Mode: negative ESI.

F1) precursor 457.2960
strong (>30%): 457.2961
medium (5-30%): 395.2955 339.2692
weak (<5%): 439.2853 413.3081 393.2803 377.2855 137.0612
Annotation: C28H41O5-; most likely C28H42O5 as [M-H]-. No structure assigned. Class: Steroids and steroid derivatives. Estimated probability 0.96.
Annotated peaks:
137.0612: C8H9O2-
339.2692: C24H35O-
377.2855: C27H37O-
393.2803: C27H37O2-
395.2955: C27H39O2-
439.2853: C28H39O4-
457.2961: C28H41O5- precursor

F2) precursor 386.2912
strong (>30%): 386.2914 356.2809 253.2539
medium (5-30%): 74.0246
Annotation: C21H40NO5-; most likely C21H41NO5 as [M-H]-. No structure assigned. Estimated probability 0.99.
Annotated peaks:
74.0246: C2H4NO2-
253.2539: C17H33O-
356.2809: C20H38NO4-
386.2914: C21H40NO5- precursor
Chance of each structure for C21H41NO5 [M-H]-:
CCCCCCCCCCCCCCCCC(O)C(=O)NC(CO)C(=O)O (in silico) (0.19)
Mycestericin F, CCCCCCC(=O)CCCCCCCCCCC(O)C(N)(CO)C(=O)O (0.03)
other (0.78)

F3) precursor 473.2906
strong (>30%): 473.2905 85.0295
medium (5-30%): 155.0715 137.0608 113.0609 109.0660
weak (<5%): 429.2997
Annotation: The ion is C28H41O6-. Estimated probability 1.00.
Annotated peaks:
85.0295: C4H5O2-
109.0660: C7H9O-
113.0609: C6H9O2-
137.0608: C8H9O2-
155.0715: C8H11O3-
473.2905: C28H41O6- precursor

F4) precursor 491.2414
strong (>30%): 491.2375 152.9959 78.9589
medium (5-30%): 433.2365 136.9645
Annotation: C23H40O9P-; most likely C23H41O9P as [M-H]-. No structure assigned. Class: Glycerophospholipids. Estimated probability 0.99.
Annotated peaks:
78.9589: O3P-
136.9645: C2H2O5P-
152.9959: C3H6O5P-
433.2365: C21H38O7P-
491.2375: C23H40O9P- precursor
Chance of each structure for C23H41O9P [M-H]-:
CCCCCC=CCC=CCCCCCCCC(=O)OCC(O)COP(=O)(O)OCC(=O)O (in silico) (0.10)
other (0.90)

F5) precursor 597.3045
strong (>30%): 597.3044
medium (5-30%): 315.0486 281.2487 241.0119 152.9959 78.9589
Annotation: Fragments are those of a lysophosphatidylinositol. Mass fits LPI 18:1, C27H51O12P, as [M-H]-. The chain is known only by its carbons and double bonds.
Annotated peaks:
78.9589: O3P-
152.9959: C3H6O5P-
241.0119: C6H10O8P-
281.2487: C18H33O2-
315.0486: C9H16O10P-
597.3044: C27H50O12P- precursor

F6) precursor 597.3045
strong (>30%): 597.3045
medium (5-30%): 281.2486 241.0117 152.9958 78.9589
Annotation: C27H50O12P-; most likely C27H51O12P as [M-H]-. No structure assigned. Estimated probability 0.99.
Annotated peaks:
78.9589: O3P-
152.9958: C3H6O5P-
241.0117: C6H10O8P-
281.2486: C18H33O2-
597.3045: C27H50O12P- precursor

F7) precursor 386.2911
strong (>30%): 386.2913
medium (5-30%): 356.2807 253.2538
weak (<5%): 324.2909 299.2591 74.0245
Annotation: C21H40NO5-; most likely C21H41NO5 as [M-H]-. No structure assigned. Class: Fatty Acyls. Estimated probability 1.00.
Annotated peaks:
74.0245: C2H4NO2-
253.2538: C17H33O-
299.2591: C18H35O3-
324.2909: C20H38NO2-
356.2807: C20H38NO4-
386.2913: C21H40NO5- precursor
Chance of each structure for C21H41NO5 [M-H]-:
CCCCCCCCCCCCCCCCC(O)C(=O)NC(CO)C(=O)O (in silico) (0.19)
Mycestericin F, CCCCCCC(=O)CCCCCCCCCCC(O)C(N)(CO)C(=O)O (0.03)
other (0.78)

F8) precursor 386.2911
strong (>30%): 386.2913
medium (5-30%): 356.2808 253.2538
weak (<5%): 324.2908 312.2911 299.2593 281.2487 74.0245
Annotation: C21H40NO5-; most likely C21H41NO5 as [M-H]-. No structure assigned. Class: Fatty Acyls. Estimated probability 1.00.
Annotated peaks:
74.0245: C2H4NO2-
253.2538: C17H33O-
281.2487: C18H33O2-
299.2593: C18H35O3-
312.2911: C19H38NO2-
324.2908: C20H38NO2-
356.2808: C20H38NO4-
386.2913: C21H40NO5- precursor
Chance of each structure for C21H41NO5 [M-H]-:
CCCCCCCCCCCCCCCCC(O)C(=O)NC(CO)C(=O)O (in silico) (0.19)
Mycestericin F, CCCCCCC(=O)CCCCCCCCCCC(O)C(N)(CO)C(=O)O (0.03)
other (0.78)

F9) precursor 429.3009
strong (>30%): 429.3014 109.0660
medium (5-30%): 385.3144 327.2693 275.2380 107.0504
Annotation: The ion is C27H41O4-. Estimated probability 1.00.
Annotated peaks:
107.0504: C7H7O-
109.0660: C7H9O-
275.2380: C19H31O-
327.2693: C23H35O-
429.3014: C27H41O4- precursor

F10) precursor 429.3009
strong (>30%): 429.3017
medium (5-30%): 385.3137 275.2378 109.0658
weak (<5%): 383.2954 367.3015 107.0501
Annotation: The ion is C27H41O4-. Estimated probability 1.00.
Annotated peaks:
107.0501: C7H7O-
109.0658: C7H9O-
275.2378: C19H31O-
367.3015: C26H39O-
383.2954: C26H39O2-
429.3017: C27H41O4- precursor

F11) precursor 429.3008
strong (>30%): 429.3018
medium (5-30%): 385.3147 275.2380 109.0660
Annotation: The ion is C27H41O4-. Estimated probability 1.00.
Annotated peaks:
109.0660: C7H9O-
275.2380: C19H31O-
429.3018: C27H41O4- precursor

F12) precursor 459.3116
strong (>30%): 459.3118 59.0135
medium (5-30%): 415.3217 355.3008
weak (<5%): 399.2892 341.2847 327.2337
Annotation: The ion is C28H43O5-. Estimated probability 1.00.
Annotated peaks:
59.0135: C2H3O2-
327.2337: C22H31O2-
341.2847: C24H37O-
355.3008: C25H39O-
415.3217: C27H43O3-
459.3118: C28H43O5- precursor

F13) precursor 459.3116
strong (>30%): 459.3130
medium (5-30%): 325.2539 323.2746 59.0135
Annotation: The ion is C28H43O5-. Estimated probability 0.99.
Annotated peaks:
59.0135: C2H3O2-
323.2746: C24H35-
325.2539: C23H33O-
459.3130: C28H43O5- precursor

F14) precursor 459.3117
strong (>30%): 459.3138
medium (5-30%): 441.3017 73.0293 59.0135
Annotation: The ion is C28H43O5-. Class: Steroids and steroid derivatives. Estimated probability 1.00.
Annotated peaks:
59.0135: C2H3O2-
73.0293: C3H5O2-
441.3017: C28H41O4-
459.3138: C28H43O5- precursor

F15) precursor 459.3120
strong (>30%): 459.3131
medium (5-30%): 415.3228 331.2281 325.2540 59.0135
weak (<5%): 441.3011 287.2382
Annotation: The ion is C28H43O5-. Estimated probability 1.00.
Annotated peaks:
59.0135: C2H3O2-
287.2382: C20H31O-
325.2540: C23H33O-
331.2281: C21H31O3-
415.3228: C27H43O3-
441.3011: C28H41O4-
459.3131: C28H43O5- precursor

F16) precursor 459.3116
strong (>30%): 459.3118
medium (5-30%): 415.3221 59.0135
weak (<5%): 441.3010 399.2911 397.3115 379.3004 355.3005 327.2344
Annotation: The ion is C28H43O5-. Estimated probability 1.00.
Annotated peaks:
59.0135: C2H3O2-
355.3005: C25H39O-
379.3004: C27H39O-
397.3115: C27H41O2-
399.2911: C26H39O3-
415.3221: C27H43O3-
441.3010: C28H41O4-
459.3118: C28H43O5- precursor

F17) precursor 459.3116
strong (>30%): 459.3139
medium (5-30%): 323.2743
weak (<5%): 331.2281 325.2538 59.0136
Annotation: The ion is C28H43O5-. Estimated probability 0.99.
Annotated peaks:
59.0136: C2H3O2-
323.2743: C24H35-
325.2538: C23H33O-
331.2281: C21H31O3-
459.3139: C28H43O5- precursor

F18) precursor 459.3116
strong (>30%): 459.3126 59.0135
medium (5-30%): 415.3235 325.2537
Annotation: The ion is C28H43O5-. Estimated probability 1.00.
Annotated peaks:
59.0135: C2H3O2-
325.2537: C23H33O-
459.3126: C28H43O5- precursor

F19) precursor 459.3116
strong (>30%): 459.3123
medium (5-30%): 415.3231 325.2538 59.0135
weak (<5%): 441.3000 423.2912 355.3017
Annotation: The ion is C28H43O5-. Estimated probability 1.00.
Annotated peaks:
59.0135: C2H3O2-
325.2538: C23H33O-
355.3017: C25H39O-
423.2912: C28H39O3-
441.3000: C28H41O4-
459.3123: C28H43O5- precursor

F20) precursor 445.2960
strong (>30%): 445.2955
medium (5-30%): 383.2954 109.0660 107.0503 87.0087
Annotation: C27H41O5-; most likely C27H42O5 as [M-H]-. No structure assigned. Class: Steroids and steroid derivatives. Estimated probability 0.99.
Annotated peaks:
87.0087: C3H3O3-
107.0503: C7H7O-
109.0660: C7H9O-
383.2954: C26H39O2-
445.2955: C27H41O5- precursor

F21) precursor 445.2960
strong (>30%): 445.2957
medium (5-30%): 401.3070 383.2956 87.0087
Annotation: C27H41O5-; most likely C27H42O5 as [M-H]-. No structure assigned. Class: Steroids and steroid derivatives. Estimated probability 0.92.
Annotated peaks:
87.0087: C3H3O3-
383.2956: C26H39O2-
401.3070: C26H41O3-
445.2957: C27H41O5- precursor

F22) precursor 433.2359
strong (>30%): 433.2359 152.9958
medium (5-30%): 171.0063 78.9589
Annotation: C21H38O7P-; most likely C21H39O7P as [M-H]-. No structure assigned. Estimated probability 1.00.
Annotated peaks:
78.9589: O3P-
152.9958: C3H6O5P-
171.0063: C3H8O6P-
433.2359: C21H38O7P- precursor

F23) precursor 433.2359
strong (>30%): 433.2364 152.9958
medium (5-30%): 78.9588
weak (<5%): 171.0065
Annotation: C21H38O7P-; most likely C21H39O7P as [M-H]-. No structure assigned. Estimated probability 1.00.
Annotated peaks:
78.9588: O3P-
152.9958: C3H6O5P-
171.0065: C3H8O6P-
433.2364: C21H38O7P- precursor

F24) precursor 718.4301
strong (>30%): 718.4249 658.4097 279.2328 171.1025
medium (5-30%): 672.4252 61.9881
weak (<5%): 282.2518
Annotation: The ion is C36H65NO11P-. Class: Glycerophospholipids. Estimated probability 0.99.
Annotated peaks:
171.1025: C9H15O3-
279.2328: C18H31O2-
658.4097: C34H61NO9P-
672.4252: C35H63NO9P-
718.4249: C36H65NO11P- precursor

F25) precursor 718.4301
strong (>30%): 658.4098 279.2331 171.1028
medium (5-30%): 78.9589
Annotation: The ion is C36H65NO11P-. Estimated probability 0.99.
Annotated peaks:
78.9589: O3P-
171.1028: C9H15O3-
279.2331: C18H31O2-
658.4098: C34H61NO9P-

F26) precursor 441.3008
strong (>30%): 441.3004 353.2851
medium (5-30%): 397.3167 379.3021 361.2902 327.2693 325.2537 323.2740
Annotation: C28H41O4-; most likely C28H42O4 as [M-H]-. No structure assigned. Estimated probability 0.96.
Annotated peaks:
323.2740: C24H35-
325.2537: C23H33O-
327.2693: C23H35O-
353.2851: C25H37O-
361.2902: C27H37-
441.3004: C28H41O4- precursor

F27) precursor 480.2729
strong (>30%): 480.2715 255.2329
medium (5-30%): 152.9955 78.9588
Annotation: C22H43NO8P-; most likely C22H44NO8P as [M-H]-. No structure assigned. Estimated probability 0.99.
Annotated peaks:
78.9588: O3P-
152.9955: C3H6O5P-
255.2329: C16H31O2-
480.2715: C22H43NO8P- precursor
Chance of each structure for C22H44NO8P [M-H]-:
CCCCCCCCCCCCCCCC(=O)OCC(O)COP(=O)(O)OCCNC=O (in silico) (0.10)
CCCCCCCCCCCCCCCC(=O)OCC(COP(=O)(O)OCCN)OC=O (in silico) (0.07)
other (0.83)

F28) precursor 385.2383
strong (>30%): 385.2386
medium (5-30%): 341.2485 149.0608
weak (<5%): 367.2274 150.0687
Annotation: C24H33O4-; most likely C24H34O4 as [M-H]-. No structure assigned. Class: Prenol lipids. Estimated probability 1.00.
Annotated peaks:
149.0608: C9H9O2-
150.0687: C9H10O2-•
341.2485: C23H33O2-
367.2274: C24H31O3-
385.2386: C24H33O4- precursor
Chance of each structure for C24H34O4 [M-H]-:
CC(=CCCC1(C)CCc2cc(O)cc(C)c2O1)CCC=C(C)CCC(=O)O (0.13)
other (0.87)

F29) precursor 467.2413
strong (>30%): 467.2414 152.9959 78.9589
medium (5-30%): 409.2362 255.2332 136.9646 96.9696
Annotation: C21H40O9P-; most likely C21H41O9P as [M-H]-. No structure assigned. Class: Glycerophospholipids. Estimated probability 0.99.
Annotated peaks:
78.9589: O3P-
96.9696: H2O4P-
136.9646: C2H2O5P-
152.9959: C3H6O5P-
255.2332: C16H31O2-
409.2362: C19H38O7P-
467.2414: C21H40O9P- precursor
Chance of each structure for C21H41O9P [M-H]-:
CCCCCCCCCCCCCCCC(=O)OCC(O)COP(=O)(O)OCC(=O)O (in silico) (0.14)
other (0.86)
